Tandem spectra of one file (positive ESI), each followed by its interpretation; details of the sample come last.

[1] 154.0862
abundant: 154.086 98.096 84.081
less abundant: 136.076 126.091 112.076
Level 3: related to the [M+H]+ ion of 4-Methylcatechol, Cc1ccc(O)c(O)c1, with +CH3N (+29.0265 Da). That gives C8H11NO2 ([M+H]+). The scaffold is a hypothesis. Elutes at 0.8 min.
Fragment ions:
- m/z 84.081 C5H10N+ (C3H2O2 lost)
- m/z 98.096 C6H12N+ (C2O2 lost)
- m/z 112.076 C6H10NO+ (C2H2O lost)
- m/z 126.091 C7H12NO+ (CO lost)
- m/z 136.076 C8H10NO+ (H2O lost)
- m/z 154.086 C8H12NO2+ (precursor)

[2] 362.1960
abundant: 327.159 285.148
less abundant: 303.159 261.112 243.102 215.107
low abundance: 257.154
The ion is C20H28NO5+. Confidence 1.00. Elutes at 4.2 min.
Fragment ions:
- m/z 215.107 C14H15O2+
- m/z 243.102 C15H15O3+
- m/z 257.154 C17H21O2+
- m/z 261.112 C15H17O4+
- m/z 285.148 C18H21O3+ (C2H7NO2 lost)
- m/z 303.159 C18H23O4+ (C2H5NO lost)
- m/z 327.159 C20H23O4+ (H2O + NH3 lost)

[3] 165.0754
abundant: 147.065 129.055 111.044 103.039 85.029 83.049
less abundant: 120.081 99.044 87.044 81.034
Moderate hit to 2-deoxyglucose, O=CCC(O)C(O)C(O)CO; C6H12O5 as [M+H]+. The formula is firmer than the structure. Elutes at 4.6 min.
Fragment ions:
- m/z 81.034 C5H5O+ (CH8O4 lost)
- m/z 83.049 C5H7O+ (CH6O4 lost)
- m/z 85.029 C4H5O2+ (C2H8O3 lost)
- m/z 87.044 C4H7O2+ (C2H6O3 lost)
- m/z 99.044 C5H7O2+ (CH6O3 lost)
- m/z 103.039 C4H7O3+ (C2H6O2 lost)
- m/z 111.044 C6H7O2+ (3 H2O lost)
- m/z 129.055 C6H9O3+ (2 H2O lost)
- m/z 147.065 C6H11O4+ (H2O lost)

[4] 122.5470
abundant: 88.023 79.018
Unknown. Elutes at 4.7 min.

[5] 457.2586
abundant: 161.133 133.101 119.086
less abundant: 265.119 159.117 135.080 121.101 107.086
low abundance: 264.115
Ion formula probably C27H37O6+. Another ion of the same compound would help confirm this. Confidence 0.79. Elutes at 5.1 min.
Fragment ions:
- m/z 107.086 C8H11+
- m/z 119.086 C9H11+
- m/z 121.101 C9H13+
- m/z 133.101 C10H13+
- m/z 135.080 C9H11O+
- m/z 159.117 C12H15+
- m/z 161.133 C12H17+

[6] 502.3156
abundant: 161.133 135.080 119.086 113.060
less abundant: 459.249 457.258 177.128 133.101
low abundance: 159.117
The ion is C29H44NO6+. Confidence 0.96. Elutes at 5.1 min.
Fragment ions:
- m/z 113.060 C6H9O2+
- m/z 119.086 C9H11+
- m/z 133.101 C10H13+
- m/z 135.080 C9H11O+
- m/z 159.117 C12H15+
- m/z 161.133 C12H17+
- m/z 177.128 C12H17O+
- m/z 457.258 C27H37O6+ (C2H7N lost)

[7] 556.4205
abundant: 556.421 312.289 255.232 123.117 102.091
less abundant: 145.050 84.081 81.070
Ion formula probably C31H58NO7+. Confidence 0.81. Elutes at 5.3 min.
Fragment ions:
- m/z 81.070 C6H9+
- m/z 84.081 C5H10N+
- m/z 102.091 C5H12NO+
- m/z 123.117 C9H15+
- m/z 145.050 C6H9O4+
- m/z 255.232 C16H31O2+
- m/z 312.289 C19H38NO2+
- m/z 556.421 C31H58NO7+ (precursor)

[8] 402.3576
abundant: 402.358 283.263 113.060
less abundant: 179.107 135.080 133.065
The ion is best explained as C23H48NO4+. Elutes at 5.4 min.
Fragment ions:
- m/z 113.060 C6H9O2+
- m/z 133.065 C9H9O+
- m/z 135.080 C9H11O+
- m/z 179.107 C11H15O2+
- m/z 283.263 C18H35O2+
- m/z 402.358 C23H48NO4+ (precursor)

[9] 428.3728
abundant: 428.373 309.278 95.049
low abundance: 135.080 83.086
The ion is C25H50NO4+. Confidence 0.95. Elutes at 5.5 min.
Fragment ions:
- m/z 83.086 C6H11+
- m/z 95.049 C6H7O+
- m/z 135.080 C9H11O+
- m/z 309.278 C20H37O2+
- m/z 428.373 C25H50NO4+ (precursor)

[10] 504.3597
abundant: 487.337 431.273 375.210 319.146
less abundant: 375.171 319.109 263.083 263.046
The ion is C30H51NO3P+. Another ion of the same compound would help confirm this. Confidence 0.94. Elutes at 7.5 min.
Fragment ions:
- m/z 263.083 C14H16O3P+
- m/z 319.146 C18H24O3P+
- m/z 375.210 C22H32O3P+

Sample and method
Organism or sample type: Homo sapiens
Acquired on: Q Exactive
Study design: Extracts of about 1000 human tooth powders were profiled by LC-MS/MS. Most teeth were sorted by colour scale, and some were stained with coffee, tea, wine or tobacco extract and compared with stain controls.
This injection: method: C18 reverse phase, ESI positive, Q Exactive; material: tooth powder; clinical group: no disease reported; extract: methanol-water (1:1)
Title: phase2 1000 teeth
